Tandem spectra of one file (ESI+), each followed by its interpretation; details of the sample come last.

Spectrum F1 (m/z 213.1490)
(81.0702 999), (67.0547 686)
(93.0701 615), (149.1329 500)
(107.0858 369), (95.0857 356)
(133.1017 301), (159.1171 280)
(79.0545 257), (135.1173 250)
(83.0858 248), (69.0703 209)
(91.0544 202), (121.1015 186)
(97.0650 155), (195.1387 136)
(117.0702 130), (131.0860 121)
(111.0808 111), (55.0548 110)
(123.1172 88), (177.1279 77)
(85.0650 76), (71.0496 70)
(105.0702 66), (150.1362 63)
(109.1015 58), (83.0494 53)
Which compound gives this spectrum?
The ion is C12H21O3+. Elutes at 3.8 min.

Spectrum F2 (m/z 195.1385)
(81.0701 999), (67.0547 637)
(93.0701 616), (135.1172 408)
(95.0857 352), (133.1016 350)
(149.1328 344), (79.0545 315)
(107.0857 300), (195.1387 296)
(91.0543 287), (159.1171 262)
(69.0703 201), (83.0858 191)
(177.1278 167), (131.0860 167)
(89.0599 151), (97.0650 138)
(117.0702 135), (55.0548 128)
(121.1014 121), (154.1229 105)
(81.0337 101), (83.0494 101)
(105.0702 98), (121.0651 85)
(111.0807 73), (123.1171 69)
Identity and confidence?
The ion is C12H19O2+. Elutes at 3.8 min.

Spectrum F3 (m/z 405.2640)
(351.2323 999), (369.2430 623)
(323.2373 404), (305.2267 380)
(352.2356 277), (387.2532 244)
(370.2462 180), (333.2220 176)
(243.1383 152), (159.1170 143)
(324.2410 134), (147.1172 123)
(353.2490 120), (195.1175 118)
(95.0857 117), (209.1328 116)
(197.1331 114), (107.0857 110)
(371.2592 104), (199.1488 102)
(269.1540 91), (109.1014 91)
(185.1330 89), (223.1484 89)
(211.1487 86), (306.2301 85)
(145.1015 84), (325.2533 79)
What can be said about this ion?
Tentative: 3a-7,12-diketo-cholanic-acid (C24H36O5, [M+H]+), CC(CCC(=O)O)C1CCC2C3C(=O)CC4CC(O)CCC4(C)C3CC(=O)C12C, or a close isomer. Elutes at 3.9 min.

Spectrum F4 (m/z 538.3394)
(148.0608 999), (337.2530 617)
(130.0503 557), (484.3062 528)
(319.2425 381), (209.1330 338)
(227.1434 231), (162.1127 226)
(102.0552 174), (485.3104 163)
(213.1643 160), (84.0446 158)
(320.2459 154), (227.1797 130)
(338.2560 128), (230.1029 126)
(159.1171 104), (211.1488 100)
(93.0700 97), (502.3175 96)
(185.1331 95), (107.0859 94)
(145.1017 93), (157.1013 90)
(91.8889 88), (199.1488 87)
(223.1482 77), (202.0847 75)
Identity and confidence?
[M+H]+, C29H47NO8, CC(CCC(=O)NC(CCC(=O)O)C(=O)O)C1CCC2C3C(O)CC4CC(O)CCC4(C)C3CC(O)C12C, Glu-CA [level 2]. Elutes at 3.9 min.

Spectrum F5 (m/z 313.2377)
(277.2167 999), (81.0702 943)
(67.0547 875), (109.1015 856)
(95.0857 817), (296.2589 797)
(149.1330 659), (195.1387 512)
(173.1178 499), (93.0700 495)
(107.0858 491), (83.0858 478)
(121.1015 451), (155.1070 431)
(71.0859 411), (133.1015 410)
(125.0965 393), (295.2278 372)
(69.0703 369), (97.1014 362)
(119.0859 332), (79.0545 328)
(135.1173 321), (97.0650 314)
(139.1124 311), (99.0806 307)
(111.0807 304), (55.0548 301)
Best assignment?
The ion is C18H33O4+. Elutes at 3.9 min.

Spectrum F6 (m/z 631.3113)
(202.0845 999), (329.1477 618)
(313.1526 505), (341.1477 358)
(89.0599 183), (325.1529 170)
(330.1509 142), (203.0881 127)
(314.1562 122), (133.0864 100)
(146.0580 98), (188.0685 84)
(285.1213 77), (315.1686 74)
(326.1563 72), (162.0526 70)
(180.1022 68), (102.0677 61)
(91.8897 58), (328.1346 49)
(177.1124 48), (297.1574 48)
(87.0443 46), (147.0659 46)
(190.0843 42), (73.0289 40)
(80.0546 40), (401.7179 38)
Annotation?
Likely formula C33H44N4O7 ([M+Na]+, ion C33H44N4NaO7+). Class: Tetrapyrroles and derivatives. Elutes at 3.9 min.
Ranked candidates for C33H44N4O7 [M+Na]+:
  CCC1=C(C)C(Cc2[nH]c(Cc3[nH]c(CC4NC(=O)C(C)=C4CCO)c(C)c3CCC(=O)O)c(CCC(=O)O)c2C)NC1=O: 14%
  CCC1=C(C)C(O)(Cc2[nH]c(Cc3[nH]c(CC4NC(=O)C(C)=C4CC)c(C)c3CCC(=O)O)c(CCC(=O)O)c2C)NC1=O: 3%
  none of these: 83%

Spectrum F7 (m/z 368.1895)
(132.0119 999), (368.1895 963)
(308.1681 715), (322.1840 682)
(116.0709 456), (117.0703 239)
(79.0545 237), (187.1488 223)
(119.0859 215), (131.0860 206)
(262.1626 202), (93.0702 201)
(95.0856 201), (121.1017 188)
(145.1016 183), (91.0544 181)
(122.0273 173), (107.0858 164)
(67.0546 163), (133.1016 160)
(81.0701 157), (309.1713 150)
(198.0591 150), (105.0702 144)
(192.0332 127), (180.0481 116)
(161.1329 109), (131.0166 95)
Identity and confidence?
Likely formula C19H29NO4S ([M+H]+, ion C19H30NO4S+). Elutes at 4.0 min.

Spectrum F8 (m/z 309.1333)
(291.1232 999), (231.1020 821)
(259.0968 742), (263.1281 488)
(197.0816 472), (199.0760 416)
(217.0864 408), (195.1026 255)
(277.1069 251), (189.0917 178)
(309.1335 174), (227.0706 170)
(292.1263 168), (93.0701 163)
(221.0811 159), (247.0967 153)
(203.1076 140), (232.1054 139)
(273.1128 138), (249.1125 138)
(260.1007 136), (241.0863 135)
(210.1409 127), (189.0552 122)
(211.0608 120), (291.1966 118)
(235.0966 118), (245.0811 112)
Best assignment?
Likely formula C16H20O6 ([M+H]+, ion C16H21O6+). Class: Prenol lipids. Elutes at 4.0 min.
Ranked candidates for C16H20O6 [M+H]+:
  COC1=C(OC)C(=O)C(CCC2(C)CCC(=O)O2)=C(C)C1=O: 30%
  COC1=C(OC)C(=O)C(CC=C(C)CCC(=O)O)=C(C)C1=O: 17%
  COCC12C(=O)C(OC)=CC(=O)C1CC=C(C)C2CC(=O)O: 9%
  C=CCC1=C(C(C)(C)CC(=O)O)C(=O)C(OC)=C(OC)C1=O: 4%
  none of these: 40%

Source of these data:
Sample origin: Homo sapiens
Acquired on: Q Exactive
Preparation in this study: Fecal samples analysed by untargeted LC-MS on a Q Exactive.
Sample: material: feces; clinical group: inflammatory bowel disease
Data set: IBD Stool Samples Metabolomics
